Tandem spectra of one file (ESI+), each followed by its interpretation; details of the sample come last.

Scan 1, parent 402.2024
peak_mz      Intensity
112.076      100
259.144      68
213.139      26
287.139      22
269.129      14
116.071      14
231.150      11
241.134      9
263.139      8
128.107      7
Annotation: Likely formula C21H27N3O5 ([M+H]+, ion C21H28N3O5+). (p = 0.95). RT = 165 s.
Assigned peaks: 112.076: C6H10NO+ | 116.071: C5H10NO2+ | 128.107: C7H14NO+ | 213.139: C14H17N2+ | 231.150: C14H19N2O+ | 241.134: C15H17N2O+ | 259.144: C15H19N2O2+ | 263.139: C14H19N2O3+ | 269.129: C16H17N2O2+ | 287.139: C16H19N2O3+

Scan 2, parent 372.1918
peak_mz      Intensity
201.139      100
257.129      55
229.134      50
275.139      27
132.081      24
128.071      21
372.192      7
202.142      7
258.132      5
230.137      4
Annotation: Likely formula C20H25N3O4 ([M+H]+, ion C20H26N3O4+). (p = 0.98). RT = 166 s.
Assigned peaks: 128.071: C6H10NO2+ | 132.081: C9H10N+ | 201.139: C13H17N2+ | 229.134: C14H17N2O+ | 257.129: C15H17N2O2+ | 275.139: C15H19N2O3+ (C5H7NO lost) | 372.192: precursor

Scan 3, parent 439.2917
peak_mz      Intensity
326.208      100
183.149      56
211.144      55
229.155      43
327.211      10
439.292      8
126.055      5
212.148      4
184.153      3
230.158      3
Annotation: Likely formula C22H38N4O5 ([M+H]+, ion C22H39N4O5+). Class: Polypeptides. (p = 1.00). RT = 170 s.
Assigned peaks: 126.055: C6H8NO2+ | 183.149: C10H19N2O+ | 211.144: C11H19N2O2+ | 229.155: C11H21N2O3+ | 326.208: C16H28N3O4+ | 439.292: precursor
Chance of each structure for C22H38N4O5 [M+H]+: 9% CC(C)CC(N)C(=O)N1CCCC1C(=O)N1CCCC1C(=O)NC(CC(C)C)C(=O)O | 7% CCC(C)C(N)C(=O)N1CCCC1C(=O)N1CCCC1C(=O)NC(CC(C)C)C(=O)O (in silico) | 4% CCC(C)C(NC(=O)C1CCCN1C(=O)C1CCCN1C(=O)C(N)CC(C)C)C(=O)O (in silico) | 4% CCC(C)C(N)C(=O)N1CCCC1C(=O)N1CCCC1C(=O)NC(C(=O)O)C(C)CC (in silico) | 76% not listed

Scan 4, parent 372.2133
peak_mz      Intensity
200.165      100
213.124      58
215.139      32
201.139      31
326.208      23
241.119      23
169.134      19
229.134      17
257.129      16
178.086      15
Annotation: Likely formula C17H29N3O6 ([M+H]+, ion C17H30N3O6+). (p = 0.94). RT = 177 s.
Assigned peaks: 169.134: C9H17N2O+ | 178.086: C10H12NO2+ | 200.165: C11H22NO2+ | 201.139: C13H17N2+ | 213.124: C10H17N2O3+ | 215.139: C10H19N2O3+ | 229.134: C14H17N2O+ | 241.119: C11H17N2O4+ | 257.129: C15H17N2O2+ | 326.208: C16H28N3O4+ (CH2O2 lost)

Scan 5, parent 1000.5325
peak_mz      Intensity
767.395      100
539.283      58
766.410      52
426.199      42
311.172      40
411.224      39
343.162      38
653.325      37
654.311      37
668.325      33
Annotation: Unknown. RT = 181 s

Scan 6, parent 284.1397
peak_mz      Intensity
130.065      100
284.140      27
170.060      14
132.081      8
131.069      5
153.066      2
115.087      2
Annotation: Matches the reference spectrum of cyclo(L-Trp-L-Pro). Formula C16H17N3O2, ion [M+H]+, structure c12ccccc1[nH]cc2CC1NC(=O)C2CCCN2C1=O. A positional isomer or stereoisomer could give the same spectrum. (Organic acids and derivatives > Carboxylic acids and derivatives). RT = 182 s.
Assigned peaks: 115.087: C5H11N2O+ | 130.065: C9H8N+ indolylmethyl (quinolinium) | 132.081: C9H10N+ (piece *Cc1c[nH]c2ccccc12) | 153.066: C7H9N2O2+ (piece *C1NC(=O)C2CCCN2C1=O) | 170.060: C11H8NO+ | 284.140: precursor

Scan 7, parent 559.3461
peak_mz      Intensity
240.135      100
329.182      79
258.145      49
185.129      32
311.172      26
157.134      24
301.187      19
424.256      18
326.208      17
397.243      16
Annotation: Likely formula C25H46N6O8 ([M+H]+, ion C25H47N6O8+). Class: Carboxylic acids and derivatives. (p = 0.91). RT = 186 s.
Assigned peaks: 157.134: C8H17N2O+ | 185.129: C9H17N2O2+ | 240.135: C11H18N3O3+ | 258.145: C11H20N3O4+ | 301.187: C13H25N4O4+ | 311.172: C14H23N4O4+ | 326.208: C16H28N3O4+ | 329.182: C14H25N4O5+ | 397.243: C19H33N4O5+ | 424.256: C20H34N5O5+

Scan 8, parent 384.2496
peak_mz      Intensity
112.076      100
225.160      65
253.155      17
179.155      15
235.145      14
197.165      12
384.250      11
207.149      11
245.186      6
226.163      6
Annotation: Likely formula C19H33N3O5 ([M+H]+, ion C19H34N3O5+). Class: Carboxylic acids and derivatives. (p = 0.99). RT = 193 s.
Assigned peaks: 112.076: C6H10NO+ | 179.155: C11H19N2+ | 197.165: C11H21N2O+ | 207.149: C12H19N2O+ | 225.160: C12H21N2O2+ | 235.145: C13H19N2O2+ | 245.186: C12H25N2O3+ | 253.155: C13H21N2O3+ | 384.250: precursor

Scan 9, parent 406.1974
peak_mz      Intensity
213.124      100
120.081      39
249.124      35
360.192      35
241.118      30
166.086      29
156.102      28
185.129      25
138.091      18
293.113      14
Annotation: Likely formula C20H27N3O6 ([M+H]+, ion C20H28N3O6+). (p = 0.92). RT = 200 s.
Assigned peaks: 120.081: C8H10N+ | 138.091: C8H12NO+ | 156.102: C8H14NO2+ | 166.086: C9H12NO2+ | 185.129: C9H17N2O2+ | 213.124: C10H17N2O3+ | 241.118: C11H17N2O4+ | 249.124: C13H17N2O3+ | 293.113: C14H17N2O5+ | 360.192: C19H26N3O4+ (CH2O2 lost)

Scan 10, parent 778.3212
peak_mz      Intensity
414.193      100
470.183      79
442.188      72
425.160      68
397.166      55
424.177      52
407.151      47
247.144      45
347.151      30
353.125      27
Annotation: No confident match or formula. RT = 204 s

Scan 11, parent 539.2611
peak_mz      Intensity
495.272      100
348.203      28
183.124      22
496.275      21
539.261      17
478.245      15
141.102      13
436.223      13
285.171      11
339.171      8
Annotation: Likely formula C27H34N6O6 ([M+H]+, ion C27H35N6O6+). Class: Carboxylic acids and derivatives. (p = 0.95). RT = 211 s.
Assigned peaks: 141.102: C7H13N2O+ | 183.124: C8H15N4O+ | 285.171: C16H21N4O+ | 339.171: C20H23N2O3+ | 348.203: C17H26N5O3+ | 436.223: C25H30N3O4+ | 478.245: C26H32N5O4+ (CH3NO2 lost) | 495.272: C26H35N6O4+ (CO2 lost) | 539.261: precursor

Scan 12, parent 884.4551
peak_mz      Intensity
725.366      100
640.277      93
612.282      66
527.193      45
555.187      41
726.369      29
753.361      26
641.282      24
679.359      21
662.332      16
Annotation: No confident match or formula. RT = 215 s

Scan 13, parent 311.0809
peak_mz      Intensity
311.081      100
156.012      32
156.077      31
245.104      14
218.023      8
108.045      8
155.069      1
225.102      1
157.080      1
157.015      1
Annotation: Level 2: Sulfadimethoxine | C12H14N4O4S | [M+H]+ | COc1cc(NS(=O)(=O)c2ccc(N)cc2)nc(OC)n1. RT = 234 s.
Assigned peaks: 108.045: C6H6NO+ | 156.012: C6H6NO2S+ (piece *S(=O)(=O)c1ccc(N)cc1) | 156.077: C6H10N3O2+ (piece *Nc1cc(OC)nc(OC)n1) | 218.023: C6H8N3O4S+ (piece *S(=O)(=O)Nc1cc(OC)nc(OC)n1) | 245.104: C12H13N4O2+ (H2O2S lost) | 311.081: precursor

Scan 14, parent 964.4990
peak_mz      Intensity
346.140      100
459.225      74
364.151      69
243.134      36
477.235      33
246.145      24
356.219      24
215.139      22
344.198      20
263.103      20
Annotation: Unassigned. RT = 245 s

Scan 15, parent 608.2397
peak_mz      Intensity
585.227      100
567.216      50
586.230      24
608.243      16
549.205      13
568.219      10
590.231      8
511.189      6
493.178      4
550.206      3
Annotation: Unassigned. RT = 382 s

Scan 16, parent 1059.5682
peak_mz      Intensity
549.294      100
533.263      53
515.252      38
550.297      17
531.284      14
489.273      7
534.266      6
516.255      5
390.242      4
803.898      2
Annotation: Unassigned. RT = 396 s

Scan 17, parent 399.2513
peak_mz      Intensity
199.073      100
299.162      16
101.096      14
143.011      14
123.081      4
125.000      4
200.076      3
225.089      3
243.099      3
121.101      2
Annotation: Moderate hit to Tri(butoxyethyl)phosphate, CCCCOCCOP(=O)(OCCOCCCC)OCCOCCCC; C18H39O7P as [M+H]+. The formula is firmer than the structure. (Organic acids and derivatives / Organic phosphoric acids and derivatives). RT = 450 s.
Assigned peaks: 125.000: C2H6O4P+ | 143.011: C2H8O5P+ | 199.073: C6H16O5P+ | 225.089: C8H18O5P+ | 243.099: C8H20O6P+ | 299.162: C12H28O6P+

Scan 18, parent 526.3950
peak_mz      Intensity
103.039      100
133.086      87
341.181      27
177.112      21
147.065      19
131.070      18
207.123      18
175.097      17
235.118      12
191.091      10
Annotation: Likely formula C26H52O9 ([M+NH4]+, ion C26H56NO9+). Class: Carboxylic acids and derivatives. (p = 0.99). RT = 468 s.
Assigned peaks: 103.039: C4H7O3+ | 131.070: C6H11O3+ | 133.086: C6H13O3+ | 147.065: C6H11O4+ | 175.097: C8H15O4+ | 177.112: C8H17O4+ | 191.091: C8H15O5+ | 207.123: C9H19O5+ | 235.118: C10H19O6+ | 341.181: C14H29O9+

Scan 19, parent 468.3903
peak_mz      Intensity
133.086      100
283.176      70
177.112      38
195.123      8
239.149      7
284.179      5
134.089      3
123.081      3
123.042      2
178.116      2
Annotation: Likely formula C24H50O7 ([M+NH4]+, ion C24H54NO7+). Class: Organooxygen compounds. (p = 0.96). RT = 470 s.
Assigned peaks: 195.123: C8H19O5+ | 239.149: C10H23O6+ | 283.176: C12H27O7+
Chance of each structure for C24H50O7 [M+NH4]+: 30% Hexaethylene glycol monododecyl ether, CCCCCCCCCCCCOCCOCCOCCOCCOCCOCCO | 7% CCCCCCCCCCC(C)OCCOCCOCCOCCOCCOCCO (in silico) | 7% CC(C)CC(C)CC(CC(C)C)OCCOCCOCCOCCOCCOCCO | 56% not listed

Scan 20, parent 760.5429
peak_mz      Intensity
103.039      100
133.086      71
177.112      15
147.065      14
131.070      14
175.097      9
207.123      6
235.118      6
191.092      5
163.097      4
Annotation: Likely formula C37H74O14 ([M+NH4]+, ion C37H78NO14+). Class: Carboxylic acids and derivatives. (p = 0.92). RT = 477 s.
Assigned peaks: 103.039: C4H7O3+ | 131.070: C6H11O3+ | 133.086: C6H13O3+ | 147.065: C6H11O4+ | 163.097: C7H15O4+ | 175.097: C8H15O4+ | 177.112: C8H17O4+ | 191.092: C8H15O5+ | 207.123: C9H19O5+ | 235.118: C10H19O6+
Chance of each structure for C37H74O14 [M+NH4]+: 18% CCCCCCCCCCCCCOCCOCCOCCOCCOCCOCCOCCOCCOCCOCCOCCOCC(=O)O | 3% CCCCCCCCCCCCCOC(=O)COCCOCCOCCOCCOCCOCCOCCOCCOCCOCCOCCO (in silico) | 79% not listed

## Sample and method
Sample origin: Lysobacter sp. YR284
Mass spectrometer: Q Exactive
Material: culture supernatant
Extract: methanol-water (1:1)
Method: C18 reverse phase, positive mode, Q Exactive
Medium: R2A
Strain: Lysobacter sp. YR284
Project: Populus trees 153 microbial isolates
Accession: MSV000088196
